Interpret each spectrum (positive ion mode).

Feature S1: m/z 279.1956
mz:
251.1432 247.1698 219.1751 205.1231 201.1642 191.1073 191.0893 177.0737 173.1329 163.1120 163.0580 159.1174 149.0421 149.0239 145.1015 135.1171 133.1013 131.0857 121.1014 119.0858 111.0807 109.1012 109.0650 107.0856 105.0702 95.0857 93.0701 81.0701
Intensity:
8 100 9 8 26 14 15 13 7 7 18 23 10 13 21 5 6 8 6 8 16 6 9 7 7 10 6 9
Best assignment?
Ion formula C17H27O3+; adduct and structure open. tR 10.4 min.
Peak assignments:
247.1698 = C16H23O2+ (CH4O lost)
219.1751 = C15H23O+ (C2H4O2 lost)
205.1231 = C13H17O2+ (C4H10O lost)
201.1642 = C15H21+ (C2H6O3 lost)
191.1073 = C12H15O2+ (C5H12O lost)
173.1329 = C13H17+
163.1120 = C11H15O+
159.1174 = C12H15+
145.1015 = C11H13+
135.1171 = C10H15+
133.1013 = C10H13+
131.0857 = C10H11+
121.1014 = C9H13+
119.0858 = C9H11+
111.0807 = C7H11O+
109.1012 = C8H13+
109.0650 = C7H9O+
107.0856 = C8H11+
105.0702 = C8H9+
95.0857 = C7H11+
93.0701 = C7H9+
81.0701 = C6H9+

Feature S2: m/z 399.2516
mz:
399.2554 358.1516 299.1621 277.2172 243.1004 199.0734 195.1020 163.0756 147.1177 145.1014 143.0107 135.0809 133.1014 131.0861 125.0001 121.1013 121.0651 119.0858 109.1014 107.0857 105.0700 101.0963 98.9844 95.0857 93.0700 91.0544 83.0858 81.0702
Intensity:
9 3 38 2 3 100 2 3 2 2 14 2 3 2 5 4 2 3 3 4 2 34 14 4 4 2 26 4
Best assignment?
Formula C18H39O7P, ion [M+H]+. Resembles Tri(butoxyethyl)phosphate (CCCCOCCOP(=O)(OCCOCCCC)OCCOCCCC) but not peak for peak; possibly an isomer. tR 10.4 min.
Peak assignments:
399.2554 = precursor
299.1621 = C12H28O6P+
243.1004 = C8H20O6P+
199.0734 = C6H16O5P+
143.0107 = C2H8O5P+
125.0001 = C2H6O4P+
101.0963 = C6H13O+
98.9844 = H4O4P+
83.0858 = C6H11+

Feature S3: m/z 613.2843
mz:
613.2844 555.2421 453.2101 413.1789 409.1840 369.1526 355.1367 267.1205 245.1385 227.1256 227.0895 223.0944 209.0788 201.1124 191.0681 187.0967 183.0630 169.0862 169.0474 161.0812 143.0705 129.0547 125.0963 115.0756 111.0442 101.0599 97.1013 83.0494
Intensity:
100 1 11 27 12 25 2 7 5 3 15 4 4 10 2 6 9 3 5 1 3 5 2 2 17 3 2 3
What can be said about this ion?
Ion C28H46NaO13+, likely [M+Na]+ of C28H46O13; structure open. tR 9.6 min.
Peak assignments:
613.2844 = precursor
453.2101 = C21H34NaO9+
413.1789 = C18H30NaO9+
409.1840 = C19H30NaO8+
369.1526 = C16H26NaO8+
355.1367 = C15H24NaO8+
267.1205 = C12H20NaO5+
245.1385 = C12H21O5+
227.1256 = C10H20NaO4+
227.0895 = C9H16NaO5+
223.0944 = C10H16NaO4+
209.0788 = C9H14NaO4+
201.1124 = C10H17O4+
191.0681 = C9H12NaO3+
187.0967 = C9H15O4+
183.0630 = C7H12NaO4+
169.0862 = C9H13O3+
169.0474 = C6H10NaO4+
143.0705 = C7H11O3+
129.0547 = C6H9O3+
125.0963 = C8H13O+
115.0756 = C6H11O2+
111.0442 = C6H7O2+
101.0599 = C5H9O2+
97.1013 = C7H13+
83.0494 = C5H7O+

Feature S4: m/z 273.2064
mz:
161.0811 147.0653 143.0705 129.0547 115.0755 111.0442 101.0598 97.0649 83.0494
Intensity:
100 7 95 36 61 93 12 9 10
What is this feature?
Ion C15H29O4+, likely [M+H]+ of C15H28O4; structure open. Likely class: Fatty Acyls. tR 10.7 min.
Peak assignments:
161.0811 = C7H13O4+
147.0653 = C6H11O4+
143.0705 = C7H11O3+
129.0547 = C6H9O3+
115.0755 = C6H11O2+
111.0442 = C6H7O2+
101.0598 = C5H9O2+
97.0649 = C6H9O+
83.0494 = C5H7O+

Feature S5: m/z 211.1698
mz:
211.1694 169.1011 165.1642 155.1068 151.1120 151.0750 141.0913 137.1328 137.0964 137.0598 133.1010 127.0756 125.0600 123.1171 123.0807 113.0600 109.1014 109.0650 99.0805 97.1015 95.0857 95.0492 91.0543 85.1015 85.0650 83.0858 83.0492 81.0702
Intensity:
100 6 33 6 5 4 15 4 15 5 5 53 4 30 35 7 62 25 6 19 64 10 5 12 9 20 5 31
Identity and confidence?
Ion C13H23O2+, likely [M+H]+ of C13H22O2; structure open. tR 10.1 min.
Peak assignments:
211.1694 = precursor
165.1642 = C12H21+ (CH2O2 lost)
155.1068 = C9H15O2+ (C4H8 lost)
151.1120 = C10H15O+ (C3H8O lost)
141.0913 = C8H13O2+ (C5H10 lost)
137.1328 = C10H17+ (C3H6O2 lost)
137.0964 = C9H13O+ (C4H10O lost)
133.1010 = C10H13+ (C3H10O2 lost)
127.0756 = C7H11O2+ (C6H12 lost)
125.0600 = C7H9O2+ (C6H14 lost)
123.1171 = C9H15+ (C4H8O2 lost)
123.0807 = C8H11O+ (C5H12O lost)
113.0600 = C6H9O2+ (C7H14 lost)
109.1014 = C8H13+
109.0650 = C7H9O+
99.0805 = C6H11O+
97.1015 = C7H13+
95.0857 = C7H11+
95.0492 = C6H7O+
91.0543 = C7H7+
85.1015 = C6H13+
85.0650 = C5H9O+
83.0858 = C6H11+
83.0492 = C5H7O+
81.0702 = C6H9+

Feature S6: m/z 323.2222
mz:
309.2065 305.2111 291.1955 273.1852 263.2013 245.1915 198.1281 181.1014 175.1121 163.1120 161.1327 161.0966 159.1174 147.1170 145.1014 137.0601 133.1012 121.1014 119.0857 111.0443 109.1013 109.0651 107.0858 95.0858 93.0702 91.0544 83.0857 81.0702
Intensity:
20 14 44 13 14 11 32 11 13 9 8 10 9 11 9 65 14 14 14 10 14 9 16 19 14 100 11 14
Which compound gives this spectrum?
Ion formula C19H31O4+; adduct and structure open. tR 10.3 min.
Peak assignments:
309.2065 = C18H29O4+ (CH2 lost)
305.2111 = C19H29O3+ (H2O lost)
291.1955 = C18H27O3+ (CH4O lost)
273.1852 = C18H25O2+ (CH6O2 lost)
263.2013 = C17H27O2+ (C2H4O2 lost)
175.1121 = C12H15O+
163.1120 = C11H15O+
161.1327 = C12H17+
161.0966 = C11H13O+
159.1174 = C12H15+
147.1170 = C11H15+
145.1014 = C11H13+
137.0601 = C8H9O2+
133.1012 = C10H13+
121.1014 = C9H13+
119.0857 = C9H11+
111.0443 = C6H7O2+
109.1013 = C8H13+
109.0651 = C7H9O+
107.0858 = C8H11+
95.0858 = C7H11+
93.0702 = C7H9+
91.0544 = C7H7+
83.0857 = C6H11+
81.0702 = C6H9+

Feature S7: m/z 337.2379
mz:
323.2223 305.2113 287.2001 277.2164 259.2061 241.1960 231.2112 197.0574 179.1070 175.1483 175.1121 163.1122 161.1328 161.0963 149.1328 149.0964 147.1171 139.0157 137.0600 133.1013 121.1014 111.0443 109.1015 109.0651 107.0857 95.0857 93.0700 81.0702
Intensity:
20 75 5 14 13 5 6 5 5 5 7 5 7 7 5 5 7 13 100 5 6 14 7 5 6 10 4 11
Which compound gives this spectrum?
Ion C20H33O4+, likely [M+H]+ of C20H32O4; structure open. tR 10.5 min.
Peak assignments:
323.2223 = C19H31O4+ (CH2 lost)
305.2113 = C19H29O3+ (CH4O lost)
277.2164 = C18H29O2+ (C2H4O2 lost)
259.2061 = C18H27O+ (C2H6O3 lost)
241.1960 = C18H25+ (C2H8O4 lost)
231.2112 = C17H27+
179.1070 = C11H15O2+
175.1483 = C13H19+
175.1121 = C12H15O+
163.1122 = C11H15O+
161.1328 = C12H17+
161.0963 = C11H13O+
149.1328 = C11H17+
149.0964 = C10H13O+
147.1171 = C11H15+
137.0600 = C8H9O2+
133.1013 = C10H13+
121.1014 = C9H13+
111.0443 = C6H7O2+
109.1015 = C8H13+
109.0651 = C7H9O+
107.0857 = C8H11+
95.0857 = C7H11+
93.0700 = C7H9+
81.0702 = C6H9+

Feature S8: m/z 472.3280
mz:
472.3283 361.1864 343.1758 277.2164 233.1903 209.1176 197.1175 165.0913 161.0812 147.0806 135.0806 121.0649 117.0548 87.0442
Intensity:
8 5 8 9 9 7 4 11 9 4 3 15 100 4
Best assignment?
Ion C25H46NO7+, likely [M+NH4]+ of C25H42O7; structure open. Likely class: Benzene and substituted derivatives. tR 10.7 min.
Peak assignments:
472.3283 = precursor
343.1758 = C17H27O7+
277.2164 = C18H29O2+
233.1903 = C16H25O+
209.1176 = C12H17O3+
165.0913 = C10H13O2+
161.0812 = C7H13O4+
147.0806 = C10H11O+
121.0649 = C8H9O+
117.0548 = C5H9O3+
Ranked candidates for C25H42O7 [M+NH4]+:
COC(=O)COCCOCCOCCOCCOc1ccc(C(C)(C)CC(C)(C)C)cc1 (in silico) (21%)
CCCCCCCCc1ccc(OCCOCCOCCOCCOCC(=O)OC)cc1 (4%)
something else (75%)

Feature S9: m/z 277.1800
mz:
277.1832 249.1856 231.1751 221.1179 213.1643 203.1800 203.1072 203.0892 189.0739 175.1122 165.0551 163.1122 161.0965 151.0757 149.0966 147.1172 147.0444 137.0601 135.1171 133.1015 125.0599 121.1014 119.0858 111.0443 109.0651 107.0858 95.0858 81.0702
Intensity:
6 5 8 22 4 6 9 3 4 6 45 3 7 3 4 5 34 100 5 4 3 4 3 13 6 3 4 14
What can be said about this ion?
Ion formula C17H25O3+; adduct and structure open. tR 10.0 min.
Peak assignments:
277.1832 = precursor
249.1856 = C16H25O2+ (CO lost)
231.1751 = C16H23O+ (CH2O2 lost)
221.1179 = C13H17O3+ (C4H8 lost)
203.1800 = C15H23+ (C2H2O3 lost)
203.1072 = C13H15O2+ (C4H10O lost)
175.1122 = C12H15O+
165.0551 = C9H9O3+
161.0965 = C11H13O+
149.0966 = C10H13O+
147.1172 = C11H15+
147.0444 = C9H7O2+
137.0601 = C8H9O2+
135.1171 = C10H15+
111.0443 = C6H7O2+
109.0651 = C7H9O+
95.0858 = C7H11+
81.0702 = C6H9+

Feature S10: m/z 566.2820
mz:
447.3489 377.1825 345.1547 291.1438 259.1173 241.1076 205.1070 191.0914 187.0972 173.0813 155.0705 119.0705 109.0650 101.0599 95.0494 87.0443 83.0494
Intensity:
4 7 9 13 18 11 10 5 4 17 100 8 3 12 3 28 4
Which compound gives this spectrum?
Ion C25H44NO13+, likely [M+NH4]+ of C25H40O13; structure open. Likely class: Carboxylic acids and derivatives. tR 9.3 min.
Peak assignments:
377.1825 = C17H29O9+
345.1547 = C16H25O8+
291.1438 = C13H23O7+
259.1173 = C12H19O6+
241.1076 = C12H17O5+
205.1070 = C9H17O5+
191.0914 = C8H15O5+
173.0813 = C8H13O4+
155.0705 = C8H11O3+
119.0705 = C5H11O3+
101.0599 = C5H9O2+
87.0443 = C4H7O2+
Ranked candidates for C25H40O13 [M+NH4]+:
COC(=O)CC(C)OC(=O)CC(C)OC(=O)CC(C)OC(=O)CC(C)OC(=O)CC(C)OC(=O)CC(C)O (in silico) (16%)
something else (84%)

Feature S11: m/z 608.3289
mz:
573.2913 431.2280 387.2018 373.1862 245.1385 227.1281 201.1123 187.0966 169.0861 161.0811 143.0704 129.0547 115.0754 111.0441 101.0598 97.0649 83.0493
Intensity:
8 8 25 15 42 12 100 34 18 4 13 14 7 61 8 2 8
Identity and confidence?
Ion C28H50NO13+, likely [M+NH4]+ of C28H46O13; structure open. tR 9.6 min.
Peak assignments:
573.2913 = C28H45O12+ (H2O + NH3 lost)
431.2280 = C21H35O9+
387.2018 = C19H31O8+
373.1862 = C18H29O8+
245.1385 = C12H21O5+
227.1281 = C12H19O4+
201.1123 = C10H17O4+
187.0966 = C9H15O4+
169.0861 = C9H13O3+
161.0811 = C7H13O4+
143.0704 = C7H11O3+
129.0547 = C6H9O3+
115.0754 = C6H11O2+
111.0441 = C6H7O2+
101.0598 = C5H9O2+
83.0493 = C5H7O+

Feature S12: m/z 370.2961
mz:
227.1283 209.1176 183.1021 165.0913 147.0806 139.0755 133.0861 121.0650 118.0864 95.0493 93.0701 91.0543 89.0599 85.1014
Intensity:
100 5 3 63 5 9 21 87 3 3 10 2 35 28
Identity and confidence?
Ion C21H40NO4+, likely [M+NH4]+ of C21H36O4; structure open. Likely class: Phenol ethers. tR 10.7 min.
Peak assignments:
227.1283 = C12H19O4+
165.0913 = C10H13O2+
147.0806 = C10H11O+
139.0755 = C8H11O2+
121.0650 = C8H9O+
93.0701 = C7H9+
85.1014 = C6H13+
Ranked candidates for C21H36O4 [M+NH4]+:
CCCCCCC(C)(C)c1ccc(OCCOCCOCCO)cc1 (29%)
something else (71%)

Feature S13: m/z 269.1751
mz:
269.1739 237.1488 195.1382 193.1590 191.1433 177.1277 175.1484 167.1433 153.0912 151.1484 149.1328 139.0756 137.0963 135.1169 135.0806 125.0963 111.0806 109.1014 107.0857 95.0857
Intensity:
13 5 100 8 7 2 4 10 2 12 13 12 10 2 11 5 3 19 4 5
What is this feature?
Ion C15H25O4+, likely [M+H]+ of C15H24O4; structure open. tR 9.8 min.
Peak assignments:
269.1739 = precursor
237.1488 = C14H21O3+ (CH4O lost)
195.1382 = C12H19O2+ (C3H6O2 lost)
193.1590 = C13H21O+ (C2H4O3 lost)
191.1433 = C13H19O+ (C2H6O3 lost)
175.1484 = C13H19+ (C2H6O4 lost)
167.1433 = C11H19O+
151.1484 = C11H19+
149.1328 = C11H17+
139.0756 = C8H11O2+
137.0963 = C9H13O+
135.0806 = C9H11O+
125.0963 = C8H13O+
109.1014 = C8H13+
107.0857 = C8H11+
95.0857 = C7H11+

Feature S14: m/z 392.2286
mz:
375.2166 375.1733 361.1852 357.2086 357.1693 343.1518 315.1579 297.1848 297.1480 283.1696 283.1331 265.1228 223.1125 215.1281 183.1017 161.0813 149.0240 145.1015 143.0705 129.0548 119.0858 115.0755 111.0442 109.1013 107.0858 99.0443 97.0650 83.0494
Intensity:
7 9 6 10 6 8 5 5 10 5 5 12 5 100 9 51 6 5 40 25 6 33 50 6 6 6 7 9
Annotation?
Ion C18H34NO8+, likely [M+NH4]+ of C18H30O8; structure open. tR 9.5 min.
Peak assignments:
361.1852 = C17H29O8+ (CH5N lost)
215.1281 = C11H19O4+
183.1017 = C10H15O3+
161.0813 = C7H13O4+
149.0240 = C8H5O3+
145.1015 = C11H13+
143.0705 = C7H11O3+
129.0548 = C6H9O3+
119.0858 = C9H11+
115.0755 = C6H11O2+
111.0442 = C6H7O2+
109.1013 = C8H13+
107.0858 = C8H11+
99.0443 = C5H7O2+
97.0650 = C6H9O+
83.0494 = C5H7O+

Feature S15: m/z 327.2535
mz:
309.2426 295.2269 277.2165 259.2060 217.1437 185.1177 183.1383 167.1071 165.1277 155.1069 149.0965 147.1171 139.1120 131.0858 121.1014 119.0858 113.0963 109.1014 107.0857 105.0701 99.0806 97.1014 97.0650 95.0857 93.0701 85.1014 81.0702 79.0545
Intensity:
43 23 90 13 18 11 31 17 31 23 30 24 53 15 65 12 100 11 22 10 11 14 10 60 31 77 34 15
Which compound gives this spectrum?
Ion C19H35O4+, likely [M+H]+ of C19H34O4; structure open. Likely class: Fatty Acyls. tR 10.1 min.
Peak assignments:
309.2426 = C19H33O3+ (H2O lost)
295.2269 = C18H31O3+ (CH4O lost)
277.2165 = C18H29O2+ (CH6O2 lost)
259.2060 = C18H27O+ (CH8O3 lost)
217.1437 = C11H21O4+
185.1177 = C10H17O3+
183.1383 = C11H19O2+
167.1071 = C10H15O2+
165.1277 = C11H17O+
155.1069 = C9H15O2+
149.0965 = C10H13O+
147.1171 = C11H15+
139.1120 = C9H15O+
131.0858 = C10H11+
121.1014 = C9H13+
119.0858 = C9H11+
113.0963 = C7H13O+
109.1014 = C8H13+
107.0857 = C8H11+
105.0701 = C8H9+
99.0806 = C6H11O+
97.1014 = C7H13+
97.0650 = C6H9O+
95.0857 = C7H11+
93.0701 = C7H9+
85.1014 = C6H13+
81.0702 = C6H9+
79.0545 = C6H7+

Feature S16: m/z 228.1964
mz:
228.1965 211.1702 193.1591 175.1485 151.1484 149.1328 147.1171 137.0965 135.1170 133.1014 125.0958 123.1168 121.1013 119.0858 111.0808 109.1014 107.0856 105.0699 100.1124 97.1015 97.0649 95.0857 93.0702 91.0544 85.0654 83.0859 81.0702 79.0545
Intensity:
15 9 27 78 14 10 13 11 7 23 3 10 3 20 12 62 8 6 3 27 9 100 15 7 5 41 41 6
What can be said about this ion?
Ion formula C13H26NO2+; adduct and structure open. tR 9.4 min.
Peak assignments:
228.1965 = precursor
211.1702 = C13H23O2+ (NH3 lost)
193.1591 = C13H21O+ (H2O + NH3 lost)
175.1485 = C13H19+ (2 H2O + NH3 lost)
151.1484 = C11H19+ (C2H7NO2 lost)
149.1328 = C11H17+ (C2H9NO2 lost)
147.1171 = C11H15+ (C2H11NO2 lost)
135.1170 = C10H15+ (C3H11NO2 lost)
133.1014 = C10H13+ (C3H13NO2 lost)
123.1168 = C9H15+
119.0858 = C9H11+
111.0808 = C7H11O+
109.1014 = C8H13+
107.0856 = C8H11+
105.0699 = C8H9+
97.1015 = C7H13+
97.0649 = C6H9O+
95.0857 = C7H11+
93.0702 = C7H9+
91.0544 = C7H7+
85.0654 = C5H9O+
83.0859 = C6H11+
81.0702 = C6H9+
79.0545 = C6H7+

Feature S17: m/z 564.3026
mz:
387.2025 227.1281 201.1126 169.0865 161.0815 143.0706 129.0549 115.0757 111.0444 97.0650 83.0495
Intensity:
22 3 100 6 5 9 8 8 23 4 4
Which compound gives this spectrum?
Ion formula C26H46NO12+; adduct and structure open. Likely class: Carboxylic acids and derivatives. tR 10.0 min.
Peak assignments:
387.2025 = C19H31O8+
201.1126 = C10H17O4+
169.0865 = C9H13O3+
161.0815 = C7H13O4+
143.0706 = C7H11O3+
129.0549 = C6H9O3+
115.0757 = C6H11O2+
111.0444 = C6H7O2+
97.0650 = C6H9O+
83.0495 = C5H7O+

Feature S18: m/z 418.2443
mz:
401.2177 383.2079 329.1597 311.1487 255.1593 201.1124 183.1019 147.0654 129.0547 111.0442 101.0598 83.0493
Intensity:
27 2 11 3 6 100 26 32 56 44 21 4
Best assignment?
Ion formula C20H36NO8+; adduct and structure open. tR 9.5 min.
Peak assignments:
401.2177 = C20H33O8+ (NH3 lost)
329.1597 = C16H25O7+ (C4H11NO lost)
255.1593 = C14H23O4+
201.1124 = C10H17O4+
183.1019 = C10H15O3+
147.0654 = C6H11O4+
129.0547 = C6H9O3+
111.0442 = C6H7O2+
101.0598 = C5H9O2+
83.0493 = C5H7O+

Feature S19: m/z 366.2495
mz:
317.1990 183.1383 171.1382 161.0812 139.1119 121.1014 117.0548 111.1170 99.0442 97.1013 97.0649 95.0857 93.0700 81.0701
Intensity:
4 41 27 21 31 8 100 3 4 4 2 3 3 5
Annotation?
Ion C17H36NO7+, likely [M+NH4]+ of C17H32O7; structure open. Likely class: Carboxylic acids and derivatives. tR 9.7 min.
Peak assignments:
183.1383 = C11H19O2+
171.1382 = C10H19O2+
161.0812 = C7H13O4+
139.1119 = C9H15O+
121.1014 = C9H13+
117.0548 = C5H9O3+
99.0442 = C5H7O2+
81.0701 = C6H9+

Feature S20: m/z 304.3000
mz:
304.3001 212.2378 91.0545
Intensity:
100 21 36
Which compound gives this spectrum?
Benzododecinium, CCCCCCCCCCCC[N+](C)(C)Cc1ccccc1 or a close isomer (C21H38N, [M]+). tR 10.0 min.
Peak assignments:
304.3001 = precursor
212.2378 = C14H30N+ (C7H8 lost)
91.0545 = C7H7+
Ranked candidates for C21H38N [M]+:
Benzododecinium, CCCCCCCCCCCC[N+](C)(C)Cc1ccccc1 (97%)
something else (3%)

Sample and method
Source given for the study: environmental samples
Acquired on: Q Exactive
Setting: coral reef, Moorea
Extract: solid-phase extraction (PPL)
Material: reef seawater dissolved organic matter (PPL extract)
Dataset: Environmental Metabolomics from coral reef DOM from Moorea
